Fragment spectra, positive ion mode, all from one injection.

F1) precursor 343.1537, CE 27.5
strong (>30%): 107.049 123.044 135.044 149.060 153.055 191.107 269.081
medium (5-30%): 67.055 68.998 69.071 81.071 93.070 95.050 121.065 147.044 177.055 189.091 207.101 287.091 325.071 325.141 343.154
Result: Composition C20H23O5+; not identified further. (p = 0.99).
Assigned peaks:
- 67.055 C5H7+
- 68.998 C3HO2+
- 69.071 C5H9+
- 81.071 C6H9+
- 93.070 C7H9+
- 95.050 C6H7O+
- 107.049 C7H7O+
- 121.065 C8H9O+
- 123.044 C7H7O2+
- 135.044 C8H7O2+
- 147.044 C9H7O2+
- 149.060 C9H9O2+
- 153.055 C8H9O3+
- 177.055 C10H9O3+
- 189.091 C12H13O2+
- 191.107 C12H15O2+
- 207.101 C12H15O3+
- 269.081 C16H13O4+ (loss of C4H10O)
- 287.091 C16H15O5+ (loss of C4H8)
- 343.154 C20H23O5+ (precursor)

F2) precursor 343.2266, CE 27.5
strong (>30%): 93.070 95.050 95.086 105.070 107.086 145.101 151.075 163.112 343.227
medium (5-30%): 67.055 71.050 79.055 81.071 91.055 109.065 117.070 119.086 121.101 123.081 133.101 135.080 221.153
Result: Composition C22H31O3+; not identified further. (p = 1.00).
Assigned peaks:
- 67.055 C5H7+
- 71.050 C4H7O+
- 79.055 C6H7+
- 81.071 C6H9+
- 91.055 C7H7+
- 93.070 C7H9+
- 95.050 C6H7O+
- 95.086 C7H11+
- 105.070 C8H9+
- 107.086 C8H11+
- 109.065 C7H9O+
- 117.070 C9H9+
- 119.086 C9H11+
- 121.101 C9H13+
- 123.081 C8H11O+
- 133.101 C10H13+
- 135.080 C9H11O+
- 145.101 C11H13+
- 151.075 C9H11O2+
- 163.112 C11H15O+
- 221.153 C14H21O2+
- 343.227 C22H31O3+ (precursor)

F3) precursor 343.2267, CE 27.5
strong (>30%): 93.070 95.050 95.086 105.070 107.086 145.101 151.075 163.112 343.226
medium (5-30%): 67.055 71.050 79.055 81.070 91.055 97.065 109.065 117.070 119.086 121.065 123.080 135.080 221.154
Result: Composition C22H31O3+; not identified further. (p = 1.00).
Assigned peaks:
- 67.055 C5H7+
- 71.050 C4H7O+
- 79.055 C6H7+
- 81.070 C6H9+
- 91.055 C7H7+
- 93.070 C7H9+
- 95.050 C6H7O+
- 95.086 C7H11+
- 97.065 C6H9O+
- 105.070 C8H9+
- 107.086 C8H11+
- 109.065 C7H9O+
- 117.070 C9H9+
- 119.086 C9H11+
- 121.065 C8H9O+
- 123.080 C8H11O+
- 135.080 C9H11O+
- 145.101 C11H13+
- 151.075 C9H11O2+
- 163.112 C11H15O+
- 221.154 C14H21O2+
- 343.226 C22H31O3+ (precursor)

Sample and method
Source given for the study: Ormosia hosiei
MS platform: Q Exactive
Title: Reference metabolome of Ormosia hosiei, several tissues, redundant spectra removed
